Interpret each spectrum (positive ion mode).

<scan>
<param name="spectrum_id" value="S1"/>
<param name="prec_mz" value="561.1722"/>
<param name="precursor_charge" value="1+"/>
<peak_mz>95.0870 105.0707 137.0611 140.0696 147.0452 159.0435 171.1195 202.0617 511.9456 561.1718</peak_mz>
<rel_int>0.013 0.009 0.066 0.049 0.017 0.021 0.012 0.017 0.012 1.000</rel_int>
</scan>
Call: Unassigned. Retention time: 222 s.

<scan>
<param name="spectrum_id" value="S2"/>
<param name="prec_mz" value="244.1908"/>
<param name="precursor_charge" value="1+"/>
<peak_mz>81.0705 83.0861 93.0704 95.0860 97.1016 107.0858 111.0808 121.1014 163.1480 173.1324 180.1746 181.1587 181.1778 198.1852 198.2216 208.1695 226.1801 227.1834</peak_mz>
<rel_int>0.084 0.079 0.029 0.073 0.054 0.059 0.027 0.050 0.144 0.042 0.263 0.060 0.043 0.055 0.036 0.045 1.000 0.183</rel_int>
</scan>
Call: Ion C13H26NO3+, likely [M+H]+ of C13H25NO3; structure open. Retention time: 223 s.
Structure candidates for C13H25NO3 [M+H]+, most likely first: 0.21 13-amino-13-oxotridecanoic acid, NC(=O)CCCCCCCCCCCC(=O)O (in silico) | 0.79 not listed

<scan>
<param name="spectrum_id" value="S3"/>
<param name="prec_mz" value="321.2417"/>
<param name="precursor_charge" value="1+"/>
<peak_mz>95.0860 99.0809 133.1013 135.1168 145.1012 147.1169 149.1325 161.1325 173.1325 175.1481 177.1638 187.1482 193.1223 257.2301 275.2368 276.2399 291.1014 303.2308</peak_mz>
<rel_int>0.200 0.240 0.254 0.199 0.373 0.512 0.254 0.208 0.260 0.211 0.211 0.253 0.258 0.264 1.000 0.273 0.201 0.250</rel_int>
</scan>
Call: Ion formula C20H33O3+; adduct and structure open. Class: Prenol lipids. Retention time: 229 s.

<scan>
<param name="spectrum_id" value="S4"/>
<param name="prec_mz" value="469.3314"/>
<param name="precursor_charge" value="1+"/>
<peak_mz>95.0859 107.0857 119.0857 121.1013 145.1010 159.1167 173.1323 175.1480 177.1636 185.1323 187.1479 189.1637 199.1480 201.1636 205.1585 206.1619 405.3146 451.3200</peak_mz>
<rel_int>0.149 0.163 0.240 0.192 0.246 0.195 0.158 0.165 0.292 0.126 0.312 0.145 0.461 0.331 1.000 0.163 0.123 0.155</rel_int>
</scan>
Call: Peaks explained: 205.1585 C14H21O+, 201.1636 C15H21+, 199.1480 C15H19+, 187.1479 C14H19+, 177.1636 C13H21+, 145.1010 C11H13+. Level 3: related to the [M+H-H2O]+ ion of arjunic acid, CC1(C)CCC2(C(=O)O)CCC3(C)C(=CCC4C5(C)CC(O)C(O)C(C)(C)C5CCC43C)C2C1O, with -H2 (-2.0157 Da). That gives C30H45O4+. The scaffold is a hypothesis. Retention time: 230 s.

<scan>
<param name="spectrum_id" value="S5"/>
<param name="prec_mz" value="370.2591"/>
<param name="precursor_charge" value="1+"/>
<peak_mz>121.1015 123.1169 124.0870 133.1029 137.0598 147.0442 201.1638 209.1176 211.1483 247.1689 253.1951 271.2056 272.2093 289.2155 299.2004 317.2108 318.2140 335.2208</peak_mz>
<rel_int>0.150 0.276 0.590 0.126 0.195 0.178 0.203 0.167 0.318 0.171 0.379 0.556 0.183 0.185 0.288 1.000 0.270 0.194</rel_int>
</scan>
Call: Fragments: 317.2108 C20H29O3+, 271.2056 C19H27O+. Ion C20H36NO5+, likely [M+NH4]+ of C20H32O5; structure open. Retention time: 234 s.

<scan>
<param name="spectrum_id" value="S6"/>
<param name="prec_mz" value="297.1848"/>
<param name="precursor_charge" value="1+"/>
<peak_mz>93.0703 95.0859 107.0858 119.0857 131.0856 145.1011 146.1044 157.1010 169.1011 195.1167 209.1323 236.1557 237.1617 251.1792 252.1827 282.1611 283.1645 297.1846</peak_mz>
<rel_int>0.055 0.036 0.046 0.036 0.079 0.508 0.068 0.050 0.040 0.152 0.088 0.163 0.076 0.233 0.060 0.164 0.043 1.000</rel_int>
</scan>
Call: Fragments: 251.1792 C19H23+, 195.1167 C15H15+, 145.1011 C11H13+. Ion formula C20H25O2+; adduct and structure open. Class: Prenol lipids. Retention time: 234 s.

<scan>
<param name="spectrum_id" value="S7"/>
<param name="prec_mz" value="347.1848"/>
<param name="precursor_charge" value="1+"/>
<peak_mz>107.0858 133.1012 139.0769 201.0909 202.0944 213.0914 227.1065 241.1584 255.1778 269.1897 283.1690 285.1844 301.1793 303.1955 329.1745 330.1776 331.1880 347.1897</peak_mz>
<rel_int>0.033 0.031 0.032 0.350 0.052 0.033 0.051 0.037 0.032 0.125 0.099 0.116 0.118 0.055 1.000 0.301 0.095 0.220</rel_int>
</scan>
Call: Ion C20H27O5+, likely [M+H]+ of C20H26O5; structure open. Class: Prenol lipids. Retention time: 235 s.

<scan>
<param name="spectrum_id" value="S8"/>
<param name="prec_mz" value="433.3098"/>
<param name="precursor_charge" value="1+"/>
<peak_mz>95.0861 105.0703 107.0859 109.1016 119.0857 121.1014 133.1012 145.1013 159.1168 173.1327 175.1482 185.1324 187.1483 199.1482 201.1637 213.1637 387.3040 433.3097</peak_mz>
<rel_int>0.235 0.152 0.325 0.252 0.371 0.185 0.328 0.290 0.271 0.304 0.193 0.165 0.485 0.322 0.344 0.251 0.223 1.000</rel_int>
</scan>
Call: Ion formula C30H41O2+; adduct and structure open. Retention time: 237 s.

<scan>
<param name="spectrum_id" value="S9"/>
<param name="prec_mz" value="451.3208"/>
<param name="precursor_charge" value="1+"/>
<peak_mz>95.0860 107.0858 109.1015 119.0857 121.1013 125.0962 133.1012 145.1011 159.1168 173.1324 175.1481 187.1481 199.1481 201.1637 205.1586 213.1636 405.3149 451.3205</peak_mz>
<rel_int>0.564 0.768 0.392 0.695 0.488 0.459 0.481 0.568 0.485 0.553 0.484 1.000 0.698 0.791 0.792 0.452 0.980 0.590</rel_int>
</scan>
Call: Ion formula C30H43O3+; adduct and structure open. Retention time: 237 s.

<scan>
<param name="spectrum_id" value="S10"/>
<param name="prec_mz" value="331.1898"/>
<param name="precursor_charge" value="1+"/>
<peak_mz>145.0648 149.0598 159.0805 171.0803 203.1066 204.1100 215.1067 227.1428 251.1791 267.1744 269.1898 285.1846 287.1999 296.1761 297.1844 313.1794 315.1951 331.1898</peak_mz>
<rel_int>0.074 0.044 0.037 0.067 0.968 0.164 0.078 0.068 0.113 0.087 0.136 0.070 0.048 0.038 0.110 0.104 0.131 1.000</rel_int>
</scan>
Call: Ion formula C20H27O4+; adduct and structure open. Class: Prenol lipids. Retention time: 237 s.

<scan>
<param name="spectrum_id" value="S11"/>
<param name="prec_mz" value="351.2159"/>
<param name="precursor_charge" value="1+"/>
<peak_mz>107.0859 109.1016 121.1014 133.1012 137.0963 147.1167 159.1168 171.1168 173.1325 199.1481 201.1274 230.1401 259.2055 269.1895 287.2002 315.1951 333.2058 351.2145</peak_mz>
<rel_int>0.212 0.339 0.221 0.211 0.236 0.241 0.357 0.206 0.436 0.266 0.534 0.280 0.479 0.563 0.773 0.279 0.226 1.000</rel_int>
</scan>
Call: Ion C20H31O5+, likely [M+H]+ of C20H30O5; structure open. Retention time: 238 s.

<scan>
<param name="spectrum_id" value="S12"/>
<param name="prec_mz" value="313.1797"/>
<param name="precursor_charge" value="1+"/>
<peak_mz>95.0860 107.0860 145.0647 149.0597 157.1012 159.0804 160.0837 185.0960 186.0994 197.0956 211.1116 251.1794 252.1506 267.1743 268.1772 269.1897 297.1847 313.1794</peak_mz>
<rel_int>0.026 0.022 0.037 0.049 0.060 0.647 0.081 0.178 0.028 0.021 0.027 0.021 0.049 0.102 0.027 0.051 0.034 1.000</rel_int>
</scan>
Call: Ion formula C20H25O3+; adduct and structure open. Retention time: 239 s.

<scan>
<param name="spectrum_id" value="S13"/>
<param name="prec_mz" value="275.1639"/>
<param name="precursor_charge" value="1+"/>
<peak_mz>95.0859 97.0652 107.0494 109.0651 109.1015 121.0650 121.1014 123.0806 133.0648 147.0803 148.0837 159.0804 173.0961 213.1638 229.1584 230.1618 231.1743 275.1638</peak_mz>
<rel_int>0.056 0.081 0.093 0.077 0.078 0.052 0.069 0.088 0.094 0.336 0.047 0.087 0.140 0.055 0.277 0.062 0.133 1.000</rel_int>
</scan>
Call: Fragments: 229.1584 C16H21O+, 147.0803 C10H11O+. Ion formula C17H23O3+; adduct and structure open. Class: Prenol lipids. Retention time: 239 s.

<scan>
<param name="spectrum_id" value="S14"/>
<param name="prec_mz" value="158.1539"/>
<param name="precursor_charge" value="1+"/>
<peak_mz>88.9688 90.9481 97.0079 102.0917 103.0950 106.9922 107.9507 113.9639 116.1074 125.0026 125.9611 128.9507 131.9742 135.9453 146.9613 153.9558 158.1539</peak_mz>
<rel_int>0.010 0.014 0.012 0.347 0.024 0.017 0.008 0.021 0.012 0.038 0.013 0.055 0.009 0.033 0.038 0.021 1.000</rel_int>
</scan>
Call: Ion C9H20NO+, likely [M+H]+ of C9H19NO; structure open. Retention time: 239 s.

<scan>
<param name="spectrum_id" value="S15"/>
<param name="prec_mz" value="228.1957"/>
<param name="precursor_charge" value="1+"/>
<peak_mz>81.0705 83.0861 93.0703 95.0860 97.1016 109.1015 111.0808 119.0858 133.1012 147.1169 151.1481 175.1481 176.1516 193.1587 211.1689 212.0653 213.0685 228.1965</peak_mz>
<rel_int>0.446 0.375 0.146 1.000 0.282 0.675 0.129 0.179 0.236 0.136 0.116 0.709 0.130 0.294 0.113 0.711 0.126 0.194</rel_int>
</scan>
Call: Fragments: 175.1481 C13H19+, 109.1015 C8H13+, 95.0860 C7H11+, 81.0705 C6H9+. Ion formula C13H26NO2+; adduct and structure open. Retention time: 240 s.

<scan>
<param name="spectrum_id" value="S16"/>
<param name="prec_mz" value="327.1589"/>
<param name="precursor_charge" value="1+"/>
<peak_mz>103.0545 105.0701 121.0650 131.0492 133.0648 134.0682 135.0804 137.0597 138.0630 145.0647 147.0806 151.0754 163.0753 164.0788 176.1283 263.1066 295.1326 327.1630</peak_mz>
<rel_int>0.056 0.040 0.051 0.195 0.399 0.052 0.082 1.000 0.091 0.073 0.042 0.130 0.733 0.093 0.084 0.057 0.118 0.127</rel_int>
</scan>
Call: Fragment formulas: 295.1326 C19H19O3+, 163.0753 C10H11O2+, 151.0754 C9H11O2+, 137.0597 C8H9O2+, 133.0648 C9H9O+, 131.0492 C9H7O+. Ion formula C20H23O4+; adduct and structure open. Retention time: 241 s.

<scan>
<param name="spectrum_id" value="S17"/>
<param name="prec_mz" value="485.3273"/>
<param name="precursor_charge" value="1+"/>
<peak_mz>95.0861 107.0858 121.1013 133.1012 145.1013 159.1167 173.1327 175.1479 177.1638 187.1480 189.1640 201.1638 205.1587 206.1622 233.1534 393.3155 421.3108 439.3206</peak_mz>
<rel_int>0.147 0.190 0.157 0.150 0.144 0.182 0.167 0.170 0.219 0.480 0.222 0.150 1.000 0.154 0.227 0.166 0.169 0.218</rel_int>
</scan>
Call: Assigned ions: 205.1587 C14H21O+, 189.1640 C14H21+, 187.1480 C14H19+, 177.1638 C13H21+. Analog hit: arjunic acid | CC1(C)CCC2(C(=O)O)CCC3(C)C(=CCC4C5(C)CC(O)C(O)C(C)(C)C5CCC43C)C2C1O | [M+H-H2O]+ | delta +13.9793 | +O -H2. Ion formula C30H45O5+. Treat the relationship as a lead only. Retention time: 242 s.

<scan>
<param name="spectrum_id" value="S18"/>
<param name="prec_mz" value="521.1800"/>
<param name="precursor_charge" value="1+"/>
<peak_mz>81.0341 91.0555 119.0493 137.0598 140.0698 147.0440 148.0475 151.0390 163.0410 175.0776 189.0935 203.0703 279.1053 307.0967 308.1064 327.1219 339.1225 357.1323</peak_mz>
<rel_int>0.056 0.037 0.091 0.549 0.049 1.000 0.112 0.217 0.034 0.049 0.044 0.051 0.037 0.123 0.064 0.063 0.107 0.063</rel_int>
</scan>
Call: Assigned ions: 339.1225 C20H19O5+, 307.0967 C19H15O4+, 151.0390 C8H7O3+, 147.0440 C9H7O2+, 137.0598 C8H9O2+, 119.0493 C8H7O+. Ion C29H29O9+, likely [M+H]+ of C29H28O9; structure open. Retention time: 243 s.

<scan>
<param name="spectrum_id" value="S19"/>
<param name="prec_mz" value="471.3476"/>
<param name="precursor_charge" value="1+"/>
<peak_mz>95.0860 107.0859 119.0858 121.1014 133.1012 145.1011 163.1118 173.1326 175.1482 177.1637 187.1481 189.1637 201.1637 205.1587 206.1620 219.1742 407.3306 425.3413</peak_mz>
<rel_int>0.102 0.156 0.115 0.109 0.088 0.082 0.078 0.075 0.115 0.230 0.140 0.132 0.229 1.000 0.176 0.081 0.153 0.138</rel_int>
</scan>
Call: Peaks explained: 407.3306 C29H43O+, 205.1587 C14H21O+, 201.1637 C15H21+, 187.1481 C14H19+, 177.1637 C13H21+, 107.0859 C8H11+. Ion formula C30H47O4+; adduct and structure open. Class: Prenol lipids. Retention time: 245 s.

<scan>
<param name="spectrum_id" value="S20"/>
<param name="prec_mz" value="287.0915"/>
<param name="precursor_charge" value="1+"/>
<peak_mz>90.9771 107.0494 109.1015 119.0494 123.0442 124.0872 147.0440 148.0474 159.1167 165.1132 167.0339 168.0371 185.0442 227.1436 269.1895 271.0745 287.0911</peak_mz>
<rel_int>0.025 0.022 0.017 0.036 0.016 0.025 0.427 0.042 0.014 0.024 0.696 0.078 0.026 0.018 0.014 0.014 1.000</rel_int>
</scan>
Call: Formula C16H14O5, ion [M+H]+. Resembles Sakuranetin (c1c(OC)cc2c(c1O)C(=O)CC(c1ccc(O)cc1)O2) but not peak for peak; possibly an isomer. Class: Flavonoids. Retention time: 245 s.

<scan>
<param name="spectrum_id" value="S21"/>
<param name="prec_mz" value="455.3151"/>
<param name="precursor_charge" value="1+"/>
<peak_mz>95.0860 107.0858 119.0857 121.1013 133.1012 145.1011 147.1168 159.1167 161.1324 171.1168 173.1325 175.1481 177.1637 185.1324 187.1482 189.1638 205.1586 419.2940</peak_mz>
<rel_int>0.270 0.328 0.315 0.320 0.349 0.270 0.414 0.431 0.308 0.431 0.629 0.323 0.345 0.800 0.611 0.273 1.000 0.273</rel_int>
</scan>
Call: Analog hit: arjunic acid | CC1(C)CCC2(C(=O)O)CCC3(C)C(=CCC4C5(C)CC(O)C(O)C(C)(C)C5CCC43C)C2C1O | [M+H-H2O]+ | delta -16.0313 | -CH4. That gives C29H43O4+. The scaffold is a hypothesis. Retention time: 247 s.

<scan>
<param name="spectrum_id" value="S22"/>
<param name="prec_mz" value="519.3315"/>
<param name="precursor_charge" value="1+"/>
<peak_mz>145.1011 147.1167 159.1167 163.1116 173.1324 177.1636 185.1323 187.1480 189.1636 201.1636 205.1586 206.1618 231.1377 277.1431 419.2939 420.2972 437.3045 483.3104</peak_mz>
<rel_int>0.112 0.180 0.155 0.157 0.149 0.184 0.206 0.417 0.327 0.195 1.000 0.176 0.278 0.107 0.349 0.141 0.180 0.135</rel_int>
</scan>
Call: Ion C30H47O7+, likely [M+H]+ of C30H46O7; structure open. Retention time: 247 s.

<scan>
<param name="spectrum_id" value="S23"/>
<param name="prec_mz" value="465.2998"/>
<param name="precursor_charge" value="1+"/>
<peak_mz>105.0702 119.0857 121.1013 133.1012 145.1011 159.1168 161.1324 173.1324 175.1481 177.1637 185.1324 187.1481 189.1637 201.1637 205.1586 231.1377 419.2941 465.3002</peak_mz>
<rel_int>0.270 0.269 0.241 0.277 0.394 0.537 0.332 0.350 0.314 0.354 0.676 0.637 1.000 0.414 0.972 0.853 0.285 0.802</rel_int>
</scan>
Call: Main product ions: 231.1377 C15H19O2+, 205.1586 C14H21O+, 189.1637 C14H21+. Ion formula C30H41O4+; adduct and structure open. Retention time: 248 s.

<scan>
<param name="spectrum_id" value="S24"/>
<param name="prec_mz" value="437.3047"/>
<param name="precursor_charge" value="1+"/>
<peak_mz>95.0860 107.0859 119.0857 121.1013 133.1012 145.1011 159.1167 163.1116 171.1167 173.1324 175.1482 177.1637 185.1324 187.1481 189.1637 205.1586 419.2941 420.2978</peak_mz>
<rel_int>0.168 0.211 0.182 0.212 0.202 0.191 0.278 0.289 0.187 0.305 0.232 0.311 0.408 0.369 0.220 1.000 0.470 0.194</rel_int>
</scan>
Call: Main product ions: 419.2941 C29H39O2+, 205.1586 C14H21O+, 187.1481 C14H19+, 185.1324 C14H17+. Ion formula C29H41O3+; adduct and structure open. Retention time: 248 s.

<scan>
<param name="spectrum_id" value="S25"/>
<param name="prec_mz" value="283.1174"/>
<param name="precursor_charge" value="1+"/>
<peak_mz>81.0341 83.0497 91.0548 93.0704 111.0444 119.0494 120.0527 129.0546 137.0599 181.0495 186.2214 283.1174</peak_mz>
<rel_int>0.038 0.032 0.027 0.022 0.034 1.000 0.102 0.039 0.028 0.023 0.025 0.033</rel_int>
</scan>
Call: The ion is best explained as C14H19O6+. Retention time: 249 s.

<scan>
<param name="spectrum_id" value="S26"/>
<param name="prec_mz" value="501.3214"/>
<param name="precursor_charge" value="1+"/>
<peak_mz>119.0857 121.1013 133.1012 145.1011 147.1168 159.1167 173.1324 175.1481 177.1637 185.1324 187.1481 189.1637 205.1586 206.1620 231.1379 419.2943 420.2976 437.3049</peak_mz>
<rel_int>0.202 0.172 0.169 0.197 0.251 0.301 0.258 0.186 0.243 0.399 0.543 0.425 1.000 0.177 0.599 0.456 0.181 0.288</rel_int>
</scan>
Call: Peaks explained: 231.1379 C15H19O2+, 205.1586 C14H21O+. Ion C30H45O6+, likely [M+H]+ of C30H44O6; structure open. Class: Prenol lipids. Retention time: 251 s.

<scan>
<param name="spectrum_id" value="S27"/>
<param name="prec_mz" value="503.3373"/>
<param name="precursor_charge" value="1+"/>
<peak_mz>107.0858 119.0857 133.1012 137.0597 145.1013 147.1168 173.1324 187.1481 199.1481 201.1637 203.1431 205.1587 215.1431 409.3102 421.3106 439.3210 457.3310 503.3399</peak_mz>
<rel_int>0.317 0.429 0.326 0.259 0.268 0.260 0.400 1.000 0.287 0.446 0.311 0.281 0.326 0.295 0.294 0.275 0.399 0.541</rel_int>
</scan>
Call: Assigned ions: 457.3310 C29H45O4+, 215.1431 C15H19O+, 201.1637 C15H21+, 187.1481 C14H19+, 173.1324 C13H17+, 119.0857 C9H11+. Ion C30H47O6+, likely [M+H]+ of C30H46O6; structure open. Retention time: 253 s.

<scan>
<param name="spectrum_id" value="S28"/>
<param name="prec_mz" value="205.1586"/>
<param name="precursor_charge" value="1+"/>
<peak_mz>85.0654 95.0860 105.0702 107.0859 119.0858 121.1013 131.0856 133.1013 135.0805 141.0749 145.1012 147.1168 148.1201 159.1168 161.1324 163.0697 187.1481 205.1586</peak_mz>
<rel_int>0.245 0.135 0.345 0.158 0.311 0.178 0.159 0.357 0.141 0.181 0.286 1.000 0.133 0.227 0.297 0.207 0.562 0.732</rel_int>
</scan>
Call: Ion formula C14H21O+; adduct and structure open. Co-elutes with S26, which gives this ion as a fragment: possibly formed in the source. Retention time: 254 s.

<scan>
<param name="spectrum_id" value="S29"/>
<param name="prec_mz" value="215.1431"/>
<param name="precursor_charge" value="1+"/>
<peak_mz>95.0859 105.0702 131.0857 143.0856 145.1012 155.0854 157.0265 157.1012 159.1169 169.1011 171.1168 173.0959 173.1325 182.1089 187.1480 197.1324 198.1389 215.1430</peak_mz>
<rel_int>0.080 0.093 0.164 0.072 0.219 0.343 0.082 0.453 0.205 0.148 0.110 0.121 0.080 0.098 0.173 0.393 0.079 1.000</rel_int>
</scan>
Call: Fragments: 197.1324 C15H17+, 187.1480 C14H19+, 159.1169 C12H15+, 157.1012 C12H13+, 155.0854 C12H11+, 145.1012 C11H13+. Ion formula C15H19O+; adduct and structure open. Class: Prenol lipids. Possibly an in-source product of S27. Retention time: 255 s.

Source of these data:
Source given for the study: Homo sapiens
Mass spectrometer: Q Exactive
Preparation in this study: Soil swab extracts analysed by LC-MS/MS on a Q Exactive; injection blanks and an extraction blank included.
Sample: setting: pine forest; material: soil beneath corpse left hip; time: 0 days since placement; health: pre rupture; treatment: corpse decomposition
Title: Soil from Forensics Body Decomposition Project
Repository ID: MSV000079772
